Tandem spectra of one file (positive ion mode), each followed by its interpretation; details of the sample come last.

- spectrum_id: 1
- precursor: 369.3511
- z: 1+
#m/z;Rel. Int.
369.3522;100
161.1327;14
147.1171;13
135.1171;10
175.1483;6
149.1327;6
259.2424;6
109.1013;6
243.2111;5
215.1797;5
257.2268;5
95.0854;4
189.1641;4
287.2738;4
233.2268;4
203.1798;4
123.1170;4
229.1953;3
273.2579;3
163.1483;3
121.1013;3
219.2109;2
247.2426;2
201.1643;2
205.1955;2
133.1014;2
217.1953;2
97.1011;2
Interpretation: Ion formula C27H45+; adduct and structure open. Likely class: Steroids and steroid derivatives. (p = 1.00). Retention 1682 s.
Peak formulas, by exact mass: 369.3522 C27H45+ precursor | 287.2738 C21H35+ (loss of C6H10) | 273.2579 C20H33+ (loss of C7H12) | 259.2424 C19H31+ | 257.2268 C19H29+ | 247.2426 C18H31+ | 243.2111 C18H27+ | 233.2268 C17H29+ | 229.1953 C17H25+ | 219.2109 C16H27+ | 217.1953 C16H25+ | 215.1797 C16H23+ | 205.1955 C15H25+ | 203.1798 C15H23+ | 201.1643 C15H21+ | 189.1641 C14H21+ | 175.1483 C13H19+ | 163.1483 C12H19+ | 161.1327 C12H17+ | 149.1327 C11H17+ | 147.1171 C11H15+ | 135.1171 C10H15+ | 133.1014 C10H13+ | 123.1170 C9H15+ | 121.1013 C9H13+ | 109.1013 C8H13+ | 97.1011 C7H13+ | 95.0854 C7H11+

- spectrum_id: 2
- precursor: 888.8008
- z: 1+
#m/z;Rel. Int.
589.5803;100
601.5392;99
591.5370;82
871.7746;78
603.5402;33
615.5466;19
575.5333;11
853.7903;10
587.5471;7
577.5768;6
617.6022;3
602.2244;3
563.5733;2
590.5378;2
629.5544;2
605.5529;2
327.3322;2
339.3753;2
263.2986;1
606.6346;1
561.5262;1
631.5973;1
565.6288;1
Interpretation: Ion formula C56H106NO6+; adduct and structure open. (p = 0.93). Retention 1685 s.
Peak formulas, by exact mass: 871.7746 C56H103O6+ (loss of NH3) | 853.7903 C56H103NO4+• | 601.5392 C36H73O6+ | 591.5370 C38H71O4+

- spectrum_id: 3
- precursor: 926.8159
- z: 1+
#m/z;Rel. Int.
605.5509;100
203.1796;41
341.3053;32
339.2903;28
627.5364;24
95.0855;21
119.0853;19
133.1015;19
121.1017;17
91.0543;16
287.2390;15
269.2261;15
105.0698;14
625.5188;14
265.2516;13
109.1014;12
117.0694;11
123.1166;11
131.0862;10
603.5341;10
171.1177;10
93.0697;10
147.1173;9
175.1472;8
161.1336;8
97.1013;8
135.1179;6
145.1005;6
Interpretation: Level 3: TG 56:5 | C59H104O6 | [M+NH4]+. Retention 1686 s.
Peak formulas, by exact mass: 627.5364 C41H71O4+ | 625.5188 C41H69O4+ | 605.5509 C39H73O4+ | 603.5341 C39H71O4+ | 341.3053 C21H41O3+ | 339.2903 C21H39O3+ | 269.2261 C20H29+ | 265.2516 C18H33O+ | 203.1796 C15H23+ | 171.1177 C13H15+ | 161.1336 C12H17+ | 147.1173 C11H15+ | 145.1005 C11H13+ | 135.1179 C10H15+ | 133.1015 C10H13+ | 131.0862 C10H11+ | 123.1166 C9H15+ | 121.1017 C9H13+ | 119.0853 C9H11+ | 117.0694 C9H9+ | 109.1014 C8H13+ | 105.0698 C8H9+ | 97.1013 C7H13+ | 95.0855 C7H11+ | 93.0697 C7H9+ | 91.0543 C7H7+

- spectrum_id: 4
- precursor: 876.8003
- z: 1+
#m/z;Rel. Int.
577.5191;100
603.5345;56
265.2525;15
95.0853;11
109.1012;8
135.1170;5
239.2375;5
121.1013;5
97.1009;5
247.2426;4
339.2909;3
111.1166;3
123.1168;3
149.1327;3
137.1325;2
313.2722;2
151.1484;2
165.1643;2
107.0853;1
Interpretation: Lipid: TG 52:2 (C55H102O6, [M+NH4]+). Retention 1687 s.
Peak formulas, by exact mass: 603.5345 C39H71O4+ | 577.5191 C37H69O4+ | 265.2525 C18H33O+ | 247.2426 C18H31+ | 239.2375 C16H31O+ | 135.1170 C10H15+ | 121.1013 C9H13+ | 109.1012 C8H13+ | 97.1009 C7H13+ | 95.0853 C7H11+

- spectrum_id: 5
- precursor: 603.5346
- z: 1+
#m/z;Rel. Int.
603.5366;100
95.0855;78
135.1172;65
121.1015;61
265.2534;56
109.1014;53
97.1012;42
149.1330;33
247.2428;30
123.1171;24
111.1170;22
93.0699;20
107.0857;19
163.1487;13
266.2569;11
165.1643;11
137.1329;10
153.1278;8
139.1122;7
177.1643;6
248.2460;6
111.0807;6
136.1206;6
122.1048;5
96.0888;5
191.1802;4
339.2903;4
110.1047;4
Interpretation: Ion formula C39H71O4+; adduct and structure open. Likely class: Glycerolipids. (p = 1.00). Retention 1690 s.
Peak formulas, by exact mass: 603.5366 C39H71O4+ precursor | 339.2903 C21H39O3+ | 265.2534 C18H33O+ | 247.2428 C18H31+ | 191.1802 C14H23+ | 177.1643 C13H21+ | 165.1643 C12H21+ | 163.1487 C12H19+ | 153.1278 C10H17O+ | 149.1330 C11H17+ | 139.1122 C9H15O+ | 137.1329 C10H17+ | 135.1172 C10H15+ | 123.1171 C9H15+ | 121.1015 C9H13+ | 111.1170 C8H15+ | 111.0807 C7H11O+ | 109.1014 C8H13+ | 107.0857 C8H11+ | 97.1012 C7H13+ | 95.0855 C7H11+ | 93.0699 C7H9+

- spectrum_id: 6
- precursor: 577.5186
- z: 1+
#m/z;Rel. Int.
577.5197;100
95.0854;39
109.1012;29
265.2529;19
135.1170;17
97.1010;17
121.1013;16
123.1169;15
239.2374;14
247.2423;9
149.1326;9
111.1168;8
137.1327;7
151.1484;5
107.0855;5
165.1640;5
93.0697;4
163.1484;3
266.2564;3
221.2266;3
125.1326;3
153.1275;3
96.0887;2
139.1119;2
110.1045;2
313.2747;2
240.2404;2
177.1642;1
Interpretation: Ion formula C37H69O4+; adduct and structure open. Likely class: Glycerolipids. (p = 1.00). Retention 1690 s.
Peak formulas, by exact mass: 577.5197 C37H69O4+ precursor | 313.2747 C19H37O3+ | 265.2529 C18H33O+ | 247.2423 C18H31+ | 239.2374 C16H31O+ | 221.2266 C16H29+ | 165.1640 C12H21+ | 163.1484 C12H19+ | 153.1275 C10H17O+ | 151.1484 C11H19+ | 149.1326 C11H17+ | 139.1119 C9H15O+ | 137.1327 C10H17+ | 135.1170 C10H15+ | 125.1326 C9H17+ | 123.1169 C9H15+ | 121.1013 C9H13+ | 111.1168 C8H15+ | 109.1012 C8H13+ | 107.0855 C8H11+ | 97.1010 C7H13+ | 95.0854 C7H11+ | 93.0697 C7H9+

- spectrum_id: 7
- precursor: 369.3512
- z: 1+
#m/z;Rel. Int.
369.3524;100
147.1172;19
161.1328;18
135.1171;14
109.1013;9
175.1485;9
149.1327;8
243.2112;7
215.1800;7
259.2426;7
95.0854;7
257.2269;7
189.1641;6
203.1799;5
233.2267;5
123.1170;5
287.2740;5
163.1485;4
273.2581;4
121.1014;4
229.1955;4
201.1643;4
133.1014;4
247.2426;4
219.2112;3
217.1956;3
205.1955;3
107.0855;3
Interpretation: Ion formula C27H45+; adduct and structure open. (p = 1.00). Retention 1691 s.
Peak formulas, by exact mass: 369.3524 C27H45+ precursor | 287.2740 C21H35+ (loss of C6H10) | 273.2581 C20H33+ (loss of C7H12) | 259.2426 C19H31+ | 257.2269 C19H29+ | 247.2426 C18H31+ | 243.2112 C18H27+ | 233.2267 C17H29+ | 229.1955 C17H25+ | 219.2112 C16H27+ | 217.1956 C16H25+ | 215.1800 C16H23+ | 205.1955 C15H25+ | 203.1799 C15H23+ | 201.1643 C15H21+ | 189.1641 C14H21+ | 175.1485 C13H19+ | 163.1485 C12H19+ | 161.1328 C12H17+ | 149.1327 C11H17+ | 147.1172 C11H15+ | 135.1171 C10H15+ | 133.1014 C10H13+ | 123.1170 C9H15+ | 121.1014 C9H13+ | 109.1013 C8H13+ | 107.0855 C8H11+ | 95.0854 C7H11+

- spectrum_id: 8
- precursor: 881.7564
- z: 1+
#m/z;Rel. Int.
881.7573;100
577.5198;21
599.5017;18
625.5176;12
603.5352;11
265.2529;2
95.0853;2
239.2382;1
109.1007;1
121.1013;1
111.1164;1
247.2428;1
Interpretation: Likely formula C55H102O6 ([M+Na]+, ion C55H102NaO6+). Likely class: Glycerolipids. (p = 0.98). Retention 1692 s.
Peak formulas, by exact mass: 881.7573 C55H102NaO6+ precursor | 625.5176 C39H70NaO4+ | 265.2529 C18H33O+ | 239.2382 C16H31O+ | 109.1007 C8H13+ | 95.0853 C7H11+

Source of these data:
Source: Homo sapiens
MS platform: LTQ Velos ETD
Material: blood plasma
Method: LC-MS/MS lipidomics, positive mode
Dataset: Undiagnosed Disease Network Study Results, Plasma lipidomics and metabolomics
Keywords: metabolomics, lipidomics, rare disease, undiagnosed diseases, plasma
